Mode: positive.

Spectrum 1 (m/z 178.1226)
strong (>30%): 119.0491 [C8H7O+ (C3H9N lost)] 178.1225 [C11H16NO+ precursor]
medium (5-30%): 91.0541 [C7H7+ (C4H9NO lost)]
weak (<5%): 88.0214 90.9477 100.1121 113.9639 115.9792 131.9742 141.9591 149.9849 159.9692
Call: Composition C11H16NO+; not identified further. Retention 878 s.
Ranked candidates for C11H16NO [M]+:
0.12 [(E)-2-(4-hydroxyphenyl)ethenyl]-trimethylazanium, C[N+](C)(C)C=Cc1ccc(O)cc1
0.10 trimethyl(phenacyl)azanium, C[N+](C)(C)CC(=O)c1ccccc1
0.06 trimethyl-(4-methylbenzoyl)azanium, Cc1ccc(C(=O)[N+](C)(C)C)cc1
0.05 (2-formylphenyl)methyl-trimethylazanium, C[N+](C)(C)Cc1ccccc1C=O
0.67 none of these

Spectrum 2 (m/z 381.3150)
strong (>30%): 209.1324 [C16H17+] 227.1430 [C16H19O+] 363.3044 [C27H39+ (H2O lost)] 381.3147 [C27H41O+ precursor]
medium (5-30%): 83.0855 [C6H11+] 95.0854 [C7H11+] 97.1015 [C7H13+] 111.1167 [C8H15+] 157.1008 [C12H13+] 183.1170 [C14H15+] 195.1167 [C15H15+] 197.1323 [C15H17+] 211.1478 [C16H19+] 213.1270 [C15H17O+] 215.1427 [C15H19O+] 223.1483 [C17H19+] 229.1577 [C16H21O+] 237.1629 [C18H21+] 241.1584 [C17H21O+] 251.1789 [C19H23+] 255.1739 [C18H23O+] 269.1901 [C19H25O+]
Call: Composition C27H41O+; not identified further. Retention 531 s.

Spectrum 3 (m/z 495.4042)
strong (>30%): 127.0752 [C7H11O2+] 139.0752 [C8H11O2+] 445.3673 [C29H49O3+ (CH6O2 lost)] 477.3935 [C30H53O4+ (H2O lost)]
medium (5-30%): 81.0699 [C6H9+] 83.0856 [C6H11+] 85.1012 [C6H13+] 95.0854 [C7H11+] 97.1013 [C7H13+] 109.0646 [C7H9O+] 111.1169 [C8H15+] 123.0803 [C8H11O+] 125.0598 [C7H9O2+] 177.0908 [C11H13O2+] 319.2997 [C22H39O+] 347.3307 [C24H43O+] 417.3724 [C28H49O2+ (C2H6O3 lost)]
weak (<5%): 109.1011 [C8H13+] 167.0698 [C9H11O3+] 301.2879 [C22H37+] 373.3098 399.3634 [C28H47O+ (C2H8O4 lost)]
Call: Composition C30H55O5+; not identified further. Retention 535 s.

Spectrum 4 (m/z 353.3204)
strong (>30%): 95.0854 [C7H11+] 97.1011 [C7H13+] 147.1167 [C11H15+] 353.3197 [C26H41+ precursor]
medium (5-30%): 81.0698 [C6H9+] 107.0852 [C8H11+] 109.1010 [C8H13+] 121.1010 [C9H13+] 123.1164 [C9H15+] 133.1010 [C10H13+] 135.1164 [C10H15+] 149.1326 [C11H17+] 159.1165 [C12H15+] 161.1325 [C12H17+] 173.1326 [C13H17+] 175.1475 [C13H19+] 187.1479 [C14H19+] 189.1627 [C14H21+] 201.1630 [C15H21+] 215.1794 [C16H23+] 255.2105 [C19H27+ (C7H14 lost)] 297.2564 [C22H33+ (C4H8 lost)]
Call: Composition C26H41+; not identified further. Class: Steroids and steroid derivatives. Retention 601 s.

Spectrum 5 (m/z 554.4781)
strong (>30%): 81.0699 [C6H9+] 95.0855 [C7H11+] 472.4501 [C32H58NO+ (CH6O4 lost)] 500.4460 [C33H58NO2+ (3 H2O lost)] 518.4570 [C33H60NO3+ (2 H2O lost)] 536.4665 [C33H62NO4+ (H2O lost)]
medium (5-30%): 79.0544 [C6H7+] 83.0855 [C6H11+] 91.0543 [C7H7+] 93.0699 [C7H9+] 97.1011 [C7H13+] 109.1012 [C8H13+] 121.1010 [C9H13+] 123.1165 [C9H15+] 135.1166 [C10H15+] 217.1985 278.2485 [C18H32NO+] 427.4321 455.4230 [C32H55O+ (CH9NO4 lost)] 473.4331 [C32H57O2+ (CH7NO3 lost)] 490.4605 [C32H60NO2+ (CH2O2 + H2O lost)]
weak (<5%): 165.0268
Call: Ion C33H64NO5+, likely [M+H]+ of C33H63NO5; structure open. Retention 556 s.

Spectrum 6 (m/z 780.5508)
strong (>30%): 86.0965 [C5H12N+] 146.9815 [C2H5NaO4P+] 184.0730 597.4852 721.4779 [C39H71NaO8P+ (C3H9N lost)] 780.5534 [C42H80NNaO8P+ precursor]
medium (5-30%): 81.0700 [C6H9+] 83.0854 [C6H11+] 95.0856 [C7H11+] 185.0765 575.5051
weak (<5%): 79.0544 97.1013 [C7H13+] 109.1009 [C8H13+] 133.0459 350.7851 458.5342
Call: Ion C42H80NNaO8P+, likely [M+Na]+ of C42H80NO8P; structure open. Class: Glycerophospholipids. Retention 823 s.

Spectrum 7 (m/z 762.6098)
strong (>30%): 264.2682 [C18H34N+] 282.2792 [C18H36NO+] 582.5455 [C36H72NO4+]
medium (5-30%): 86.0601 [C4H8NO+] 252.2689 [C17H34N+] 265.2520 [C18H33O+] 270.2789 [C17H36NO+] 300.2898 [C18H38NO2+] 564.5333 [C36H70NO3+] 600.5557 [C36H74NO5+]
weak (<5%): 81.0699 [C6H9+] 83.0855 95.0856 [C7H11+] 97.1008 109.1012 135.1167 [C10H15+] 254.2857 268.2629 318.2984 342.2993 534.5222 546.5238
Call: Ion C42H84NO10+, likely [M+H]+ of C42H83NO10; structure open. Class: Sphingolipids. Retention 621 s.

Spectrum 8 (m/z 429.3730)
strong (>30%): 165.0909 [C10H13O2+] 429.3725 [C29H49O2+ precursor]
medium (5-30%): 85.1012 [C6H13+] 95.0855 [C7H11+] 149.0961 [C10H13O+] 163.1113 [C11H15O+] 175.1115 [C12H15O+] 177.0910 [C11H13O2+] 191.1065 [C12H15O2+] 201.1264 [C14H17O+] 205.1222 [C13H17O2+] 219.1377 [C14H19O2+]
weak (<5%): 81.0700 [C6H9+] 109.1012 137.0954 179.1063 187.1124 215.1423 233.1540 303.2310 401.3396 411.3614
Call: Composition C29H49O2+; not identified further. Class: Prenol lipids. Retention 617 s.

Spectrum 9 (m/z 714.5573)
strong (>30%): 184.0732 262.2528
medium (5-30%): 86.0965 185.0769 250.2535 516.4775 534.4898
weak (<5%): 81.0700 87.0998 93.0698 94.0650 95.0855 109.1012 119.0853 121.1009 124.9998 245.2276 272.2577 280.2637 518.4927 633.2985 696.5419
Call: Unknown. Retention 559 s.

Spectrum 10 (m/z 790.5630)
strong (>30%): 184.0732 [C5H15NO4P+]
medium (5-30%): 86.0965 [C5H12N+] 168.0783 [C5H15NO3P+]
weak (<5%): 104.1070 124.9999 [C2H6O4P+] 146.9820 479.2214 522.2548 731.4880
Call: Ion C42H81NO10P+, likely [M+H]+ of C42H80NO10P; structure open. Class: Glycerophospholipids. Retention 546 s.

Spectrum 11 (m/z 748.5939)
strong (>30%): 282.2787 [C18H36NO+] 568.5292 [C35H70NO4+]
medium (5-30%): 86.0600 [C4H8NO+] 184.0732 [C9H12O4+•] 250.2525 [C17H32N+] 252.2685 [C17H34N+] 264.2683 [C18H34N+] 265.2519 [C18H33O+] 268.2628 [C17H34NO+] 286.2730 [C17H36NO2+] 300.2899 [C18H38NO2+] 550.5189 [C35H68NO3+] 586.5398 [C35H72NO5+]
weak (<5%): 79.0542 81.0698 [C6H9+] 93.0699 95.0853 97.1014 109.1014 121.1005 251.2365 270.2791
Call: Ion C41H82NO10+, likely [M+H]+ of C41H81NO10; structure open. Class: Sphingolipids. Retention 590 s.

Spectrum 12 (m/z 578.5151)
strong (>30%): 82.0652 [C5H8N+] 93.0700 [C7H9+] 94.0651 [C6H8N+] 181.1587 [C12H21O+] 276.2313 [C18H30NO+] 290.2474 [C19H32NO+] 308.2570 [C19H34NO2+] 542.4922 [C36H64NO2+ (2 H2O lost)] 560.5032 [C36H66NO3+ (H2O lost)]
medium (5-30%): 81.0700 [C6H9+] 83.0855 [C6H11+] 91.0542 [C7H7+] 95.0491 [C6H7O+] 97.1012 [C7H13+] 108.0807 [C7H10N+] 109.1008 [C8H13+] 110.0963 [C7H12N+] 270.2790 [C17H36NO+] 272.2364 [C19H30N+] 273.2199 [C19H29O+] 278.2483 [C18H32NO+] 362.3424 [C24H44NO+]
Call: Composition C36H68NO4+; not identified further. Retention 603 s.

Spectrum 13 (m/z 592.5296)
strong (>30%): 81.0700 [C6H9+] 95.0854 [C7H11+] 145.1011 [C11H13+] 159.1171 [C12H15+] 257.2264 [C19H29+] 274.2528 [C19H32N+]
medium (5-30%): 79.0545 [C6H7+] 91.0546 [C7H7+] 93.0699 [C7H9+] 97.1011 [C7H13+] 105.0699 [C8H9+] 109.1012 [C8H13+] 119.0856 [C9H11+] 123.1170 [C9H15+] 131.0853 [C10H11+] 133.1013 [C10H13+] 147.1168 [C11H15+] 173.1323 [C13H17+] 231.2094 [C17H27+] 275.2371 [C19H31O+] 300.2884 [C18H38NO2+] 556.5048
Call: Composition C37H70NO4+; not identified further. Retention 666 s.

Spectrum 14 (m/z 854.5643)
strong (>30%): 86.0965 [C5H12N+] 146.9817 [C2H5NaO4P+] 184.0733 671.5008 795.4978 854.5657 [C48H82NNaO8P+ precursor]
medium (5-30%): 81.0700 [C6H9+] 83.0855 [C6H11+] 91.0542 [C7H7+] 93.0698 [C7H9+] 95.0854 [C7H11+] 124.9995 185.0772 513.2324 649.5151
weak (<5%): 109.1011 [C8H13+] 119.0861 363.8601 372.2171 [C22H30NO4+] 395.3094 579.9577 808.8423
Call: Ion C48H82NNaO8P+, likely [M+Na]+ of C48H82NO8P; structure open. Class: Glycerophospholipids. Retention 549 s.

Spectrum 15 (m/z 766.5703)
strong (>30%): 184.0730 [C5H15NO4P+]
medium (5-30%): 86.0964 [C5H12N+] 766.5684 [C44H81NO7P+ precursor]
weak (<5%): 104.1069 124.9994 [C2H6O4P+]
Call: Composition C44H81NO7P+; not identified further. Class: Glycerophospholipids. Retention 604 s.

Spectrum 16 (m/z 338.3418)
strong (>30%): 83.0856 [C6H11+] 95.0854 [C7H11+] 97.1011 [C7H13+] 303.3042 [C22H39+ (H2O + NH3 lost)] 321.3149 [C22H41O+ (NH3 lost)] 338.3415 [C22H44NO+ precursor]
medium (5-30%): 81.0700 [C6H9+] 85.1012 [C6H13+] 93.0699 [C7H9+] 97.0648 [C6H9O+] 100.0756 [C5H10NO+] 107.0855 [C8H11+] 109.1011 [C8H13+] 111.0804 [C7H11O+] 111.1167 [C8H15+] 114.0913 [C6H12NO+] 121.1011 [C9H13+] 123.1166 [C9H15+] 128.1068 [C7H14NO+] 135.1166 [C10H15+] 149.1323 [C11H17+] 163.1481 [C12H19+]
Call: Ion C22H44NO+, likely [M+H]+ of C22H43NO; structure open. Class: Fatty Acyls. Retention 544 s.

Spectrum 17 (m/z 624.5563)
strong (>30%): 148.1119 164.1434 [C11H18N+] 272.2369 [C19H30N+] 290.2473 [C19H32NO+] 574.5187 [C37H68NO3+ (CH6O2 lost)]
medium (5-30%): 82.0653 93.0697 [C7H9+] 95.0855 [C7H11+] 96.0805 105.0697 [C8H9+] 107.0852 [C8H11+] 108.0807 119.0853 [C9H11+] 127.1116 [C8H15O+] 135.1173 [C10H15+] 136.1121 147.1165 [C11H15+] 273.2208 [C19H29O+] 284.2931 [C18H38NO+] 308.2587 [C19H34NO2+] 430.4067 556.5107 [C37H66NO2+ (CH8O3 lost)]
Call: Formula only (level 4): ion C38H74NO5+; adduct uncertain. Retention 600 s.

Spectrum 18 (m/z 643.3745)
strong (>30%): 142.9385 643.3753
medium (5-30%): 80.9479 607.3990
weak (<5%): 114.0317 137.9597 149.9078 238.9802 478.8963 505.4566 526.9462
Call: No annotation. Retention 656 s.

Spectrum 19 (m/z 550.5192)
strong (>30%): 262.2526 [C18H32N+] 276.2687 [C19H34N+]
medium (5-30%): 81.0699 [C6H9+] 94.0650 [C6H8N+] 256.2632 [C16H34NO+] 280.2635 [C18H34NO+] 298.3470 [C20H44N+] 532.5099 [C35H66NO2+ (H2O lost)]
weak (<5%): 82.0652 83.0856 85.1014 91.0540 93.0698 95.0850 [C7H11+] 96.0806 [C6H10N+] 105.0697 119.0853 [C9H11+] 123.1166 133.1011 245.2262 278.2853 514.4973
Call: Ion C35H68NO3+, likely [M+H]+ of C35H67NO3; structure open. Retention 678 s.

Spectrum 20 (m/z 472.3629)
strong (>30%): 171.0651 [C8H11O4+]
medium (5-30%): 125.0597 [C7H9O2+] 135.0439 [C8H7O2+] 153.0546 [C8H9O3+]
weak (<5%): 79.0544 81.0701 97.0650 107.0492 283.1897
Call: Ion C26H50NO6+, likely [M+NH4]+ of C26H46O6; structure open. Retention 537 s.

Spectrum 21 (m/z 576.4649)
strong (>30%): 105.0005 [C3H5O2S+]
medium (5-30%): 85.1013 [C6H13+] 97.1013 [C7H13+] 111.1168 [C8H15+] 123.0110 [C3H7O3S+] 273.1886 [C15H29O2S+] 291.1985 [C15H31O3S+] 345.2096 531.4077 [C30H59O5S+ (C2H7N lost)]
weak (<5%): 77.0057 83.0857 [C6H11+] 89.0058 99.1170 106.9963 113.1326 125.1324 496.1241
Call: Ion C32H66NO5S+, likely [M+NH4]+ of C32H62O5S; structure open. Class: Carboxylic acids and derivatives. Retention 625 s.

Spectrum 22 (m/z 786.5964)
strong (>30%): 184.0732 [C5H15NO4P+]
medium (5-30%): 86.0965 [C5H12N+] 109.0648 [C7H9O+]
weak (<5%): 124.9999 204.1385 631.5670
Call: PC 36:2, C44H84NO8P, [M+H]+; phosphatidylcholine by its class-specific fragments. Retention 539 s.

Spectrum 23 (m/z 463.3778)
strong (>30%): 127.0751 [C7H11O2+] 139.0751 [C8H11O2+] 347.3297 [C24H43O+] 445.3672 [C29H49O3+ (H2O lost)] 463.3778 [C29H51O4+ precursor]
medium (5-30%): 81.0699 [C6H9+] 83.0855 [C6H11+] 85.1012 [C6H13+] 95.0854 [C7H11+] 97.1011 [C7H13+] 109.0646 [C7H9O+] 109.1011 [C8H13+] 111.1167 [C8H15+] 123.0802 [C8H11O+] 125.0597 [C7H9O2+] 135.1165 [C10H15+] 151.0747 [C9H11O2+] 167.0697 [C9H11O3+] 177.0910 [C11H13O2+] 301.2895 [C22H37+] 319.2989 [C22H39O+] 417.3715 [C28H49O2+ (CH2O2 lost)]
Call: Composition C29H51O4+; not identified further. Retention 561 s.

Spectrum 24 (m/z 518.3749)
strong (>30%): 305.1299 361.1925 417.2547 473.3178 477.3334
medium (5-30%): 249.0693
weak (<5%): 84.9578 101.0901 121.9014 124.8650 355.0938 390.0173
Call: No annotation. Retention 545 s.

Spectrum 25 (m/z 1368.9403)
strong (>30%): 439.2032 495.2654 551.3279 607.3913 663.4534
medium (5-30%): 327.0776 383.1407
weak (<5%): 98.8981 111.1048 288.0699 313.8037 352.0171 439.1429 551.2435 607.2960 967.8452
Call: Not annotated. Retention 705 s.

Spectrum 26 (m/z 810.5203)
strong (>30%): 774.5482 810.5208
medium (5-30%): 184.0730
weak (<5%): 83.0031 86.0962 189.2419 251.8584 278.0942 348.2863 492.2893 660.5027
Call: Unknown. Retention 617 s.

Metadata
Organism: Tunicata
MS platform: 6545 Q-TOF LC/MS
Preparation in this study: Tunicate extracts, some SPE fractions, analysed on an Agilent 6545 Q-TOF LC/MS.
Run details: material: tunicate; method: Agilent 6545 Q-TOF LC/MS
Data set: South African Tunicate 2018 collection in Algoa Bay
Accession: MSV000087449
